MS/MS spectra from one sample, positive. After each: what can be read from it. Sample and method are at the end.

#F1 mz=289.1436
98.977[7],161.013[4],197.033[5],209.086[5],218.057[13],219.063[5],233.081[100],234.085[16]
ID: The ion is C17H21O4+. Estimated probability 0.90. RT 413 s.
Peak assignments: 218.057 C12H10O4+•; 233.081 C13H13O4+
Possible structures for C17H20O4 [M+H]+ (probability): 2,6-dimethoxy-5-methyl-3-(3-methylbut-2-enyl)chromen-4-one, COc1ccc2oc(OC)c(CC=C(C)C)c(=O)c2c1C (0.11); CC(C)=CCc1c(O)cc2oc(C(C)C)cc(=O)c2c1O (0.06); other (0.83)

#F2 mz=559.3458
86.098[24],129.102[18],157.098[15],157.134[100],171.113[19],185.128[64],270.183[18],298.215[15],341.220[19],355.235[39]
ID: Likely formula C25H46N6O8 ([M+H]+, ion C25H47N6O8+). Likely class: Polypeptides. Estimated probability 0.98. RT 223 s.
Peak assignments: 129.102 C6H13N2O+; 157.098 C7H13N2O2+; 157.134 C8H17N2O+; 171.113 C8H15N2O2+; 185.128 C9H17N2O2+; 341.220 C16H29N4O4+; 355.235 C17H31N4O4+

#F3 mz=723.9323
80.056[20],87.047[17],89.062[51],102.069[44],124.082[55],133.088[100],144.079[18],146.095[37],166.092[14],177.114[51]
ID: No annotation. RT 357 s.

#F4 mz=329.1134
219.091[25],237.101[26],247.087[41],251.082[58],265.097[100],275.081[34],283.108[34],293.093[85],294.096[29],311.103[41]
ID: Likely formula C17H16N2O5 ([M+H]+, ion C17H17N2O5+). Likely class: Harmala alkaloids. Estimated probability 0.99. RT 275 s.
Peak assignments: 247.087 C16H11N2O+; 251.082 C15H11N2O2+; 265.097 C16H13N2O2+; 283.108 C16H15N2O3+; 293.093 C17H13N2O3+; 311.103 C17H15N2O4+
Possible structures for C17H16N2O5 [M+H]+ (probability): O=C(O)c1cc2c([nH]c3ccccc32)c(C(=O)CCC(O)CO)n1 (in silico) (0.17); other (0.83)

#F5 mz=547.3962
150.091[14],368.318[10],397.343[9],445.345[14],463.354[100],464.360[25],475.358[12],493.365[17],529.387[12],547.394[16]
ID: Likely formula C28H54N2O8 ([M+H]+, ion C28H55N2O8+). Estimated probability 0.91. RT 309 s.
Peak assignments: 150.091 C9H12NO+; 368.318 C22H42NO3+; 397.343 C23H45N2O3+; 463.354 C27H47N2O4+; 493.365 C28H49N2O5+; 529.387 C28H53N2O7+; 547.394 precursor

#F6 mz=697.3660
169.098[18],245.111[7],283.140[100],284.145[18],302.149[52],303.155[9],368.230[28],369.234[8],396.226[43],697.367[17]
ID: Likely formula C34H48N8O8 ([M+H]+, ion C34H49N8O8+). Likely class: Polypeptides. Estimated probability 0.98. RT 250 s.
Peak assignments: 169.098 C8H13N2O2+; 302.149 C14H18N6O2+•; 697.367 precursor
Possible structures for C34H48N8O8 [M+H]+ (probability): CCC(C)C(NC(=O)C(CC(N)=O)NC(=O)C(C)NC(=O)C1CCCN1)C(=O)N1CCCC1C(=O)NC(Cc1c[nH]c2ccccc12)C(=O)O (in silico) (0.17); other (0.83)

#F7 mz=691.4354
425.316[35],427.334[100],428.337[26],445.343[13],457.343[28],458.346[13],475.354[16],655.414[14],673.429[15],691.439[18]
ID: No annotation. RT 323 s.

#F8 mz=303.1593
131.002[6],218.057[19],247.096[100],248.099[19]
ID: Likely formula C18H22O4 ([M+H]+, ion C18H23O4+). Estimated probability 0.97. RT 430 s.
Peak assignments: 218.057 C12H10O4+•; 247.096 C14H15O4+
Possible structures for C18H22O4 [M+H]+ (probability): CCC(C)c1cc(=O)c2c(O)cc(O)c(CC=C(C)C)c2o1 (0.21); terbucromil, CC(C)(C)c1cc(C(C)(C)C)c2oc(C(=O)O)cc(=O)c2c1 (0.04); other (0.75)

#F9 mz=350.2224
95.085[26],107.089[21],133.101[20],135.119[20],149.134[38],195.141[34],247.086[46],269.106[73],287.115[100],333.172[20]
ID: Not annotated. RT 312 s.

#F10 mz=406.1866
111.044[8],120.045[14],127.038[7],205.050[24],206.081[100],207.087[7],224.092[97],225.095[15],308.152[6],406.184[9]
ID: The ion is C21H28NO7+. Estimated probability 0.91. RT 252 s.
Peak assignments: 111.044 C6H7O2+; 120.045 C7H6NO+; 127.038 C6H7O3+; 205.050 C11H9O4+; 206.081 C11H12NO3+; 224.092 C11H14NO4+; 406.184 precursor

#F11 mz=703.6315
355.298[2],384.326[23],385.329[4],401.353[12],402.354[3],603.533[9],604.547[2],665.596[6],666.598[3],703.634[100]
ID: Likely formula C42H84N2O4 ([M+Na]+, ion C42H84N2NaO4+). Likely class: Fatty Acyls. This ion alone may not settle the call. Estimated probability 0.91. RT 578 s.
Peak assignments: 384.326 C26H42NO+; 401.353 C24H46N2NaO+; 603.533 C37H72NaO4+; 703.634 precursor

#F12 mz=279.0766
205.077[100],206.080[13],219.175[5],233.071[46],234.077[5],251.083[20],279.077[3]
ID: Likely formula C16H10N2O3 ([M+H]+, ion C16H11N2O3+). Estimated probability 0.99. RT 308 s.
Peak assignments: 205.077 C14H9N2+; 233.071 C15H9N2O+; 251.083 C15H11N2O2+; 279.077 precursor
Possible structures for C16H10N2O3 [M+H]+ (probability): 1-(furan-3-yl)-9H-pyrido[3,4-b]indole-3-carboxylic acid, O=C(O)c1cc2c([nH]c3ccccc32)c(-c2ccoc2)n1 (0.17); Dehydroxymethylflazine, O=C(O)c1cc2c([nH]c3ccccc32)c(-c2ccco2)n1 (0.15); other (0.68)

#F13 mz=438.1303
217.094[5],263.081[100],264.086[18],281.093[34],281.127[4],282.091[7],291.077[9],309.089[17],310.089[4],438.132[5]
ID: Likely formula C22H19N3O7 ([M+H]+, ion C22H20N3O7+). Likely class: Carboxylic acids and derivatives. Estimated probability 0.94. RT 285 s.
Peak assignments: 263.081 C16H11N2O2+; 281.093 C16H13N2O3+; 282.091 C20H12NO+; 291.077 C17H11N2O3+; 438.132 precursor
Possible structures for C22H19N3O7 [M+H]+ (probability): O=C(O)CCC(NC(=O)c1cc2c([nH]c3ccccc32)c(-c2ccc(CO)o2)n1)C(=O)O (in silico) (0.21); other (0.79)

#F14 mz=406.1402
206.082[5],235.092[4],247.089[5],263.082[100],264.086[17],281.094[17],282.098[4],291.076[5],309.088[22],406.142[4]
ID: Likely formula C22H19N3O5 ([M+H]+, ion C22H20N3O5+). Estimated probability 0.98. RT 298 s.
Peak assignments: 206.082 C11H12NO3+; 263.082 C16H11N2O2+; 291.076 C17H11N2O3+; 309.088 C17H13N2O4+; 406.142 precursor
Possible structures for C22H19N3O5 [M+H]+ (probability): O=C(O)C1CCCN1C(=O)c1cc2c([nH]c3ccccc32)c(-c2ccc(CO)o2)n1 (in silico) (0.21); other (0.79)

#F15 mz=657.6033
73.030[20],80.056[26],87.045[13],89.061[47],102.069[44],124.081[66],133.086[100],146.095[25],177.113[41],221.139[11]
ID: The ion is C40H81O6+. Likely class: Fatty Acyls. Estimated probability 0.92. RT 360 s.

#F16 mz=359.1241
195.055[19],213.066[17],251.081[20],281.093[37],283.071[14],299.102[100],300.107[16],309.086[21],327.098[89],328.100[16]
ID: Likely formula C18H18N2O6 ([M+H]+, ion C18H19N2O6+). Estimated probability 0.97. RT 243 s.
Peak assignments: 195.055 C12H7N2O+; 213.066 C12H9N2O2+; 251.081 C15H11N2O2+; 281.093 C16H13N2O3+; 283.071 C15H11N2O4+; 299.102 C16H15N2O4+; 327.098 C17H15N2O5+

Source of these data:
Source given for the study: food metagenome
Acquired on: maXis
This injection: material: beverage; extract: ethanol-water; method: C18 reverse phase, positive ESI, maXis Impact HD
Title: GFOP - Food - Plate1-26;28
